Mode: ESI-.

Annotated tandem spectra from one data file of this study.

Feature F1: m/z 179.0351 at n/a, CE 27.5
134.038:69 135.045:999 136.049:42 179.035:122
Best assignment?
The ion is C9H7O4-.
Annotated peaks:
135.045: C8H7O2- loss of CO2
179.035: C9H7O4- (precursor)

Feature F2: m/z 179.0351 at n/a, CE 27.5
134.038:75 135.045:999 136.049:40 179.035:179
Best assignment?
The ion is C9H7O4-. Likely class: Cinnamic acids and derivatives.
Annotated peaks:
135.045: C8H7O2- loss of CO2
179.035: C9H7O4- (precursor)

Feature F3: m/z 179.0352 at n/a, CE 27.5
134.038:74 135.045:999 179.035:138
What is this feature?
The ion is C9H7O4-. Likely class: Cinnamic acids and derivatives.
Annotated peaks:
135.045: C8H7O2- loss of CO2
179.035: C9H7O4- (precursor)

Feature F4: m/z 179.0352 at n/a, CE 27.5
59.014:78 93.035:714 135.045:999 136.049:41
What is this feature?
The ion is C9H7O4-.
Annotated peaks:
59.014: C2H3O2- loss of C7H4O2
93.035: C6H5O- loss of C3H2O3
135.045: C8H7O2- loss of CO2

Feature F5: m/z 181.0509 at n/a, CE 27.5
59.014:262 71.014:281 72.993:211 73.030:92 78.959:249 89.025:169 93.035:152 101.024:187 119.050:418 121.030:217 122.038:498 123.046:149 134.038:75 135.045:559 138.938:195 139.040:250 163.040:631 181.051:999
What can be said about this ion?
The ion is C9H9O4-. Likely class: Phenylpropanoic acids.
Annotated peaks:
59.014: C2H3O2- loss of C7H6O2
71.014: C3H3O2- loss of C6H6O2
72.993: C2HO3- loss of C7H8O
73.030: C3H5O2- loss of C6H4O2
89.025: C3H5O3- loss of C6H4O
93.035: C6H5O- loss of C3H4O3
101.024: C4H5O3- loss of C5H4O
119.050: C8H7O- loss of CH2O3
121.030: C7H5O2- loss of C2H4O2
122.038: C7H6O2-•
123.046: C7H7O2- loss of C2H2O2
134.038: C8H6O2-•
135.045: C8H7O2- loss of CH2O2
139.040: C7H7O3- loss of C2H2O
163.040: C9H7O3- loss of H2O
181.051: C9H9O4- (precursor)

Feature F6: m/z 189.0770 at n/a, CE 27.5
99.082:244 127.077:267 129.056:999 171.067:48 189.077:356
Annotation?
The ion is C8H13O5-.
Annotated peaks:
99.082: C6H11O- loss of C2H2O4
127.077: C7H11O2- loss of CH2O3
129.056: C6H9O3- loss of C2H4O2
171.067: C8H11O4- loss of H2O
189.077: C8H13O5- (precursor)

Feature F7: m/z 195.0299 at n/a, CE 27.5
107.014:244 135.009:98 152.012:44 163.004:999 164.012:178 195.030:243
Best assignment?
Ion C9H7O5-, likely [M-H]- of C9H8O5; structure open.
Chance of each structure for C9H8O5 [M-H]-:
methyl 2-formyl-3,6-dihydroxybenzoate, COC(=O)c1c(O)ccc(O)c1C=O, p=0.09
COC1OC(=O)c2cc(O)cc(O)c21 (in silico), p=0.08
4,7-dihydroxy-3-methoxy-3H-2-benzofuran-1-one, COC1OC(=O)c2c(O)ccc(O)c21, p=0.08
COC1Oc2cc(O)cc(O)c2C1=O (in silico), p=0.05
COC1OC(=O)c2c(O)cc(O)cc21 (in silico), p=0.04
not listed, p=0.66

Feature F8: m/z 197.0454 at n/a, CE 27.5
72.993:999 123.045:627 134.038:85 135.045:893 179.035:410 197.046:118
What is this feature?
C9H10O5, seen as [M-H]-. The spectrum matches Salvianic acid A, c1c(CC(O)C(=O)O)ccc(O)c1O (MSI level 2). Belongs to Phenylpropanoids and polyketides > Phenylpropanoic acids.
Annotated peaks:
72.993: C2HO3- loss of C7H8O2
123.045: C7H7O2- loss of C2H2O3
135.045: C8H7O2- loss of CH2O3
179.035: C9H7O4- loss of H2O
197.046: C9H9O5- (precursor)
